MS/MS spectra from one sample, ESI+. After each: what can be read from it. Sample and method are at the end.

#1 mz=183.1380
**very strong (>50%)** 71.0134 [C3H3O2+ (C8H16 lost)], 183.1379 [C11H19O2+ precursor]
**strong (20-50%)** 113.0599 [C6H9O2+ (C5H10 lost)]
**medium (5-20%)** 55.0550 [C4H7+ (C7H12O2 lost)], 57.0707 [C4H9+ (C7H10O2 lost)], 67.0549 [C5H7+ (C6H12O2 lost)], 68.9978 [C3HO2+ (C8H18 lost)], 69.0705 [C5H9+ (C6H10O2 lost)], 81.0704 [C6H9+ (C5H10O2 lost)], 95.0860 [C7H11+ (C4H8O2 lost)], 99.0444 [C5H7O2+ (C6H12 lost)], 127.0754 [C7H11O2+ (C4H8 lost)]
**weak (<5%)** 55.0186, 57.0342 [C3H5O+ (C8H14O lost)], 71.0498 [C4H7O+ (C7H12O lost)], 71.0862 [C5H11+ (C6H8O2 lost)], 79.0546, 81.0341 [C5H5O+ (C6H14O lost)], 83.0497 [C5H7O+ (C6H12O lost)], 83.0860, 85.0289, 85.0653, 91.0545, 93.0703 [C7H9+ (C4H10O2 lost)], 95.0494 [C6H7O+ (C5H12O lost)], 97.0649 [C6H9O+ (C5H10O lost)], 97.1016 [C7H13+ (C4H6O2 lost)], 109.0649, 113.9640, 118.9676, 119.0855, 121.1014, 125.0595, 131.9739, 141.0906, 141.9832
What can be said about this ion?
Likely formula C11H18O2 ([M+H]+, ion C11H19O2+). It comes off at 410 s.
Candidates for C11H18O2 [M+H]+, with the chance of each: 2-hexyl-2,3-dihydropyran-4-one, CCCCCCC1CC(=O)C=CO1: 0.18; 4-hexyl-3-hydroxycyclopent-2-en-1-one, CCCCCCC1CC(=O)C=C1O: 0.04; 3-methyl-2-pentyl-2,3-dihydropyran-4-one, CCCCCC1OC=CC(=O)C1C: 0.04; 2-methyl-2-pentyl-3H-pyran-4-one, CCCCCC1(C)CC(=O)C=CO1: 0.04; something else: 0.70

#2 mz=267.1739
**very strong (>50%)** 225.1272 [C16H17O+ (C3H6 lost)], 267.1745 [C19H23O+ precursor]
**medium (5-20%)** 71.0860 [C5H11+ (C14H12O lost)], 81.0704 [C6H9+ (C13H14O lost)], 95.0858 [C7H11+ (C12H12O lost)], 123.1178 [C9H15+ (C10H8O lost)], 141.1276 [C9H17O+ (C10H6 lost)], 155.0854 [C12H11+ (C7H12O lost)], 183.0806 [C13H11O+ (C6H12 lost)], 197.0955 [C14H13O+ (C5H10 lost)], 197.1320 [C15H17+ (C4H6O lost)], 207.1168 [C16H15+ (C3H8O lost)], 209.0965 [C15H13O+ (C4H10 lost)], 224.1185, 226.1318, 243.0659
**weak (<5%)** 62.0751, 67.0549 [C5H7+], 69.0706 [C5H9+ (C14H14O lost)], 163.1094, 219.8806
Which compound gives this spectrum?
Composition C19H23O+; not identified further. It comes off at 411 s.

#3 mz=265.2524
**very strong (>50%)** 69.0706 [C5H9+ (C13H24O lost)], 265.2521 [C18H33O+ precursor]
**strong (20-50%)** 57.0706 [C4H9+], 67.0548 [C5H7+ (C13H26O lost)], 81.0705 [C6H9+ (C12H24O lost)], 83.0861 [C6H11+ (C12H22O lost)], 95.0860 [C7H11+ (C11H22O lost)], 97.1017 [C7H13+ (C11H20O lost)], 109.1015 [C8H13+ (C10H20O lost)], 111.1170 [C8H15+ (C10H18O lost)], 121.1013 [C9H13+ (C9H20O lost)], 135.1165 [C10H15+ (C8H18O lost)], 247.2418 [C18H31+ (H2O lost)]
**medium (5-20%)** 55.0550 [C4H7+], 71.0860 [C5H11+ (C13H22O lost)], 79.0549 [C6H7+ (C12H26O lost)], 85.0655 [C5H9O+ (C13H24 lost)], 85.1017 [C6H13+ (C12H20O lost)], 93.0702 [C7H9+ (C11H24O lost)], 97.0649 [C6H9O+ (C12H24 lost)], 107.0856 [C8H11+ (C10H22O lost)], 111.0805 [C7H11O+ (C11H22 lost)], 123.1169 [C9H15+ (C9H18O lost)], 125.1313, 132.0757, 137.1324 [C10H17+ (C8H16O lost)], 139.1115 [C9H15O+ (C9H18 lost)], 149.1324 [C11H17+ (C7H16O lost)], 163.1477 [C12H19+ (C6H14O lost)], 169.1548, 191.1787 [C14H23+ (C4H10O lost)]
What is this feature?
Likely formula C18H34O2 ([M+H-H2O]+, ion C18H33O+). It comes off at 500 s.

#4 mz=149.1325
**very strong (>50%)** 93.0703 [C7H9+ (C4H8 lost)], 107.0858 [C8H11+ (C3H6 lost)], 149.1324 [C11H17+ precursor]
**strong (20-50%)** 67.9354, 81.0703 [C6H9+ (C5H8 lost)], 121.1012 [C9H13+ (C2H4 lost)], 126.9722
**medium (5-20%)** 69.0705 [C5H9+ (C6H8 lost)], 79.0549 [C6H7+ (C5H10 lost)], 91.0547 [C7H7+ (C4H10 lost)], 121.0287, 140.9514, 144.9824, 146.9745
**weak (<5%)** 96.8780, 109.0762
Identity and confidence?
Composition C11H17+; not identified further. It comes off at 449 s.

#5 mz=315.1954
**very strong (>50%)** 187.1117 [C13H15O+ (C7H12O2 lost)], 315.1950 [C20H27O3+ precursor]
**strong (20-50%)** 269.1896 [C19H25O+ (CH2O2 lost)]
**medium (5-20%)** 131.0865 [C10H11+ (C10H16O3 lost)], 147.0805 [C10H11O+ (C10H16O2 lost)], 171.0800 [C12H11O+ (C8H16O2 lost)], 188.1157, 199.1111 [C14H15O+ (C6H12O2 lost)], 206.8273, 227.1430 [C16H19O+ (C4H8O2 lost)], 233.9699
**weak (<5%)** 52.0824, 58.9250
What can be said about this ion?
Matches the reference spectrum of 1,4a-dimethyl-9-oxo-7-propan-2-yl-3,4,10,10a-tetrahydro-2H-phenanthrene-1-carboxylic acid. Formula C20H26O3, ion [M+H]+, structure CC(C)c1ccc2c(c1)C(=O)CC1C(C)(C(=O)O)CCCC21C. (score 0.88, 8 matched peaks). It comes off at 456 s.

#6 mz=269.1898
**very strong (>50%)** 269.1896 [C19H25O+ precursor]
**strong (20-50%)** 81.0705 [C6H9+ (C13H16O lost)], 183.1169 [C14H15+ (C5H10O lost)]
**medium (5-20%)** 131.0854 [C10H11+ (C9H14O lost)], 147.0804 [C10H11O+ (C9H14 lost)], 183.0289, 185.1329 [C14H17+ (C5H8O lost)], 209.1324 [C16H17+ (C3H8O lost)], 225.1637 [C17H21+ (C2H4O lost)], 227.1427 [C16H19O+ (C3H6 lost)]
**weak (<5%)** 107.0857 [C8H11+ (C11H14O lost)], 112.9918, 117.0199, 138.1707, 167.0852 [C13H11+ (C6H14O lost)], 173.1325 [C13H17+ (C6H8O lost)], 187.1115 [C13H15O+ (C6H10 lost)], 241.1568, 251.1793 [C19H23+ (H2O lost)]
What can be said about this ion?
Composition C19H25O+; not identified further. It comes off at 442 s.

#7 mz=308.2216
**very strong (>50%)** 308.2218 [C18H30NO3+ precursor]
**strong (20-50%)** 81.0705 [C6H9+], 290.2119 [C18H28NO2+ (H2O lost)]
**medium (5-20%)** 51.9094, 57.0706 [C4H9+], 58.9750, 67.0550 [C5H7+], 69.0704 [C5H9+], 69.9388, 71.0862 [C5H11+], 91.0550 [C7H7+], 93.0704 [C7H9+], 95.0859 [C7H11+], 107.0855 [C8H11+], 109.0651 [C7H9O+ (C11H21NO2 lost)], 111.0333, 133.1008 [C10H13+ (C8H17NO3 lost)], 137.0598 [C8H9O2+ (C10H21NO lost)], 150.0913 [C9H12NO+ (C9H18O2 lost)], 151.1115 [C10H15O+ (C8H15NO2 lost)], 289.1767, 291.2328, 298.2469, 299.7440
Identity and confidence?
Composition C18H30NO3+; not identified further. It comes off at 433 s.

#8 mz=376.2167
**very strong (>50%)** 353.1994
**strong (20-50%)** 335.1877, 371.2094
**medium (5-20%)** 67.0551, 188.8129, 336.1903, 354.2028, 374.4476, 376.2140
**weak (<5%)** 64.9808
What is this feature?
No confident match or formula. It comes off at 410 s.

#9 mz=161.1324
**very strong (>50%)** 105.0702 [C8H9+ (C4H8 lost)], 119.0858 [C9H11+ (C3H6 lost)], 161.1323 [C12H17+ precursor]
**strong (20-50%)** 133.1010 [C10H13+ (C2H4 lost)]
**medium (5-20%)** 67.0549 [C5H7+ (C7H10 lost)], 81.0705 [C6H9+ (C6H8 lost)], 91.0548 [C7H7+ (C5H10 lost)], 93.0703 [C7H9+ (C5H8 lost)], 111.9683, 119.9576
**weak (<5%)** 70.9423, 79.0548 [C6H7+ (C6H10 lost)], 86.0593, 106.0733, 129.9791, 137.9679
Best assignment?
Composition C12H17+; not identified further. It comes off at 448 s.

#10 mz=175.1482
**very strong (>50%)** 175.1480 [C13H19+ precursor]
**strong (20-50%)** 95.0860 [C7H11+ (C6H8 lost)], 105.0702 [C8H9+ (C5H10 lost)], 119.0859 [C9H11+ (C4H8 lost)], 133.1012 [C10H13+ (C3H6 lost)], 151.9395
**medium (5-20%)** 69.0706 [C5H9+ (C8H10 lost)], 81.0705 [C6H9+ (C7H10 lost)], 91.0544 [C7H7+ (C6H12 lost)], 93.0704 [C7H9+ (C6H10 lost)], 107.0855 [C8H11+ (C5H8 lost)], 133.9292, 147.1167 [C11H15+ (C2H4 lost)]
**weak (<5%)** 87.9091, 107.0508, 107.8923
Annotation?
Composition C13H19+; not identified further. It comes off at 440 s.

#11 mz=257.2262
**very strong (>50%)** 161.1324 [C12H17+ (C7H12 lost)], 257.2259 [C19H29+ precursor]
**strong (20-50%)** 95.0859 [C7H11+ (C12H18 lost)], 97.1015 [C7H13+ (C12H16 lost)], 109.1016 [C8H13+ (C11H16 lost)], 131.0489, 140.0681, 147.1165 [C11H15+ (C8H14 lost)], 153.0184, 175.1478 [C13H19+ (C6H10 lost)], 201.1643 [C15H21+ (C4H8 lost)]
**medium (5-20%)** 67.0549 [C5H7+ (C14H22 lost)], 68.9150, 69.0706 [C5H9+ (C14H20 lost)], 81.0705 [C6H9+ (C13H20 lost)], 91.0540 [C7H7+ (C12H22 lost)], 93.0703 [C7H9+ (C12H20 lost)], 105.0702 [C8H9+ (C11H20 lost)], 107.0859 [C8H11+ (C11H18 lost)], 119.0857 [C9H11+ (C10H18 lost)], 121.1013 [C9H13+ (C10H16 lost)], 123.1168 [C9H15+ (C10H14 lost)], 133.1008 [C10H13+ (C9H16 lost)], 135.1171 [C10H15+ (C9H14 lost)], 145.1015 [C11H13+ (C8H16 lost)], 149.1326 [C11H17+ (C8H12 lost)], 159.1162 [C12H15+ (C7H14 lost)], 159.8997, 173.1327 [C13H17+ (C6H12 lost)], 187.1476 [C14H19+ (C5H10 lost)]
Best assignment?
Composition C19H29+; not identified further. It comes off at 438 s.
Candidates, with the chance of each: Androstane-3,17-diol, CC12CCC3C(CCC4CC(O)CCC43C)C1CCC2O as [M+H-2H2O]+: 0.30; Androstenol, CC12C=CCC1C1CCC3CC(O)CCC3(C)C1CC2 as [M+H-H2O]+: 0.11; CC12CCCC=C1CCC1C2CCC2(C)C(O)CCC12 as [M+H-H2O]+: 0.09; CC12CCCCC1=CCC1C2=CCC2(C)CCCC12 as [M+H]+: 0.04; something else: 0.46

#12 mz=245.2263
**very strong (>50%)** 245.2258 [C18H29+ precursor]
**strong (20-50%)** 133.1009 [C10H13+ (C8H16 lost)], 147.1167 [C11H15+ (C7H14 lost)], 161.1326 [C12H17+ (C6H12 lost)], 175.1480 [C13H19+ (C5H10 lost)]
**medium (5-20%)** 67.0549 [C5H7+ (C13H22 lost)], 69.0705 [C5H9+ (C13H20 lost)], 79.0549 [C6H7+ (C12H22 lost)], 81.0704 [C6H9+ (C12H20 lost)], 91.0548 [C7H7+ (C11H22 lost)], 93.0700 [C7H9+ (C11H20 lost)], 95.0860 [C7H11+ (C11H18 lost)], 97.1015 [C7H13+ (C11H16 lost)], 105.0702 [C8H9+ (C10H20 lost)], 107.0859 [C8H11+ (C10H18 lost)], 109.1014 [C8H13+ (C10H16 lost)], 119.0857 [C9H11+ (C9H18 lost)], 121.1013 [C9H13+ (C9H16 lost)], 123.1171 [C9H15+ (C9H14 lost)], 135.1168 [C10H15+ (C8H14 lost)], 149.1325 [C11H17+ (C7H12 lost)], 163.1480 [C12H19+ (C6H10 lost)], 189.1637 [C14H21+ (C4H8 lost)], 217.1945 [C16H25+ (C2H4 lost)]
**weak (<5%)** 57.0707 [C4H9+ (C14H20 lost)], 71.0861 [C5H11+ (C13H18 lost)], 80.0965, 157.9922, 162.8357, 164.1840, 165.9821, 177.1641 [C13H21+ (C5H8 lost)], 202.9433
What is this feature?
Composition C18H29+; not identified further. It comes off at 471 s.

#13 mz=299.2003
**very strong (>50%)** 145.1011 [C11H13+ (C9H14O2 lost)], 253.1947 [C19H25+ (CH2O2 lost)], 299.2006 [C20H27O2+ precursor]
**medium (5-20%)** 79.0550 [C6H7+], 95.0858 [C7H11+], 117.0697 [C9H9+ (C11H18O2 lost)], 131.0864 [C10H11+ (C10H16O2 lost)], 147.1166 [C11H15+ (C9H12O2 lost)], 155.0854 [C12H11+ (C8H16O2 lost)], 159.1163 [C12H15+ (C8H12O2 lost)], 197.1326 [C15H17+ (C5H10O2 lost)], 201.9369, 211.1482 [C16H19+ (C4H8O2 lost)], 225.1643 [C17H21+ (C3H6O2 lost)], 271.2280
**weak (<5%)** 99.0438 [C5H7O2+]
Identity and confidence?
Composition C20H27O2+; not identified further. It comes off at 439 s.

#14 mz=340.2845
**very strong (>50%)** 340.2842 [C20H38NO3+ precursor]
**strong (20-50%)** 60.0452 [C2H6NO+], 298.2743 [C18H36NO2+ (C2H2O lost)]
**medium (5-20%)** 55.0550 [C4H7+], 57.0706 [C4H9+], 67.0548 [C5H7+], 69.0706 [C5H9+], 81.0704 [C6H9+], 83.0860 [C6H11+], 95.0861 [C7H11+], 97.1015 [C7H13+], 111.1171 [C8H15+], 123.1171 [C9H15+], 133.1011 [C10H13+], 142.1588 [C9H20N+ (C11H18O3 lost)], 147.1166 [C11H15+ (C9H23NO3 lost)], 245.2260 [C18H29+ (C2H9NO3 lost)], 263.2368 [C18H31O+ (C2H7NO2 lost)], 280.2634 [C18H34NO+ (C2H4O2 lost)], 322.2722
**weak (<5%)** 71.0860 [C5H11+], 93.0703 [C7H9+], 107.0859 [C8H11+], 109.1014 [C8H13+], 119.0856 [C9H11+], 121.1016 [C9H13+], 127.1126 [C8H15O+], 135.1163 [C10H15+], 137.0961 [C9H13O+], 154.1226 [C9H16NO+ (C11H22O2 lost)], 161.1320 [C12H17+ (C8H21NO3 lost)], 163.0107, 163.1470, 172.1335 [C9H18NO2+ (C11H20O lost)], 201.8204, 244.1789
Identity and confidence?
Composition C20H38NO3+; not identified further. It comes off at 430 s.

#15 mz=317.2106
**very strong (>50%)** 317.2104 [C20H29O3+ precursor]
**medium (5-20%)** 82.9225, 121.1014 [C9H13+ (C11H16O3 lost)], 123.1168 [C9H15+ (C11H14O3 lost)], 149.0960 [C10H13O+ (C10H16O2 lost)], 167.1408, 215.1431 [C15H19O+ (C5H10O2 lost)], 243.2119 [C18H27+ (C2H2O3 lost)], 253.1938, 271.2053 [C19H27O+ (CH2O2 lost)], 299.2013 [C20H27O2+ (H2O lost)]
**weak (<5%)** 55.9841, 83.0868, 95.0860 [C7H11+], 99.0493, 107.9465, 135.0805 [C9H11O+ (C11H18O2 lost)], 189.1278 [C13H17O+ (C7H12O2 lost)], 245.7449
What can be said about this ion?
Composition C20H29O3+; not identified further. It comes off at 449 s.

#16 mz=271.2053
**very strong (>50%)** 163.1114 [C11H15O+ (C8H12 lost)], 271.2072 [C19H27O+ precursor]
**medium (5-20%)** 58.9379, 67.0552 [C5H7+], 93.0702 [C7H9+ (C12H18O lost)], 107.0858 [C8H11+ (C11H16O lost)], 109.1019 [C8H13+ (C11H14O lost)], 119.0855 [C9H11+ (C10H16O lost)], 131.0494 [C9H7O+ (C10H20 lost)], 159.1171 [C12H15+ (C7H12O lost)], 167.0342, 175.9116, 189.8541, 215.1429 [C15H19O+ (C4H8 lost)], 242.9839, 253.1929
Annotation?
Composition C19H27O+; not identified further. It comes off at 435 s.
Candidates, with the chance of each: Trestolone, CC1CC2=CC(=O)CCC2C2CCC3(C)C(O)CCC3C12 as [M+H-H2O]+: 0.05; erythroxyl-4(17),15(16)-dien-3-one, C=CC1(C)C=C2CCC3(C)C(=C)C(=O)CCC3C2CC1 as [M+H]+: 0.04; CC1=C2CC3CCC(C4CC=CC4)C2(CC1=O)C3(C)C as [M+H]+ (in silico): 0.03; something else: 0.88

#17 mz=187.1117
**very strong (>50%)** 187.1117 [C13H15O+ precursor]
**strong (20-50%)** 117.0700 [C9H9+ (C4H6O lost)]
**medium (5-20%)** 131.0855 [C10H11+ (C3H4O lost)], 145.0645 [C10H9O+ (C3H6 lost)], 145.1011 [C11H13+ (C2H2O lost)], 159.1170 [C12H15+ (CO lost)], 172.0883 [C12H12O+•]
**weak (<5%)** 66.0909, 89.9900
Which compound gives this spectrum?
Composition C13H15O+; not identified further. It comes off at 421 s.

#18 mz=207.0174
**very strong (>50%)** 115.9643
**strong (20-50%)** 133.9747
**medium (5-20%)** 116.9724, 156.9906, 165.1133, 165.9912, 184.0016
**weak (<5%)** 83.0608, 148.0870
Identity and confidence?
No confident match or formula. It comes off at 509 s.

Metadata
Acquired on: Q Exactive
Method: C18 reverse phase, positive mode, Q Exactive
Run type: blank
Study: ONR Primary - Stool and Plasma
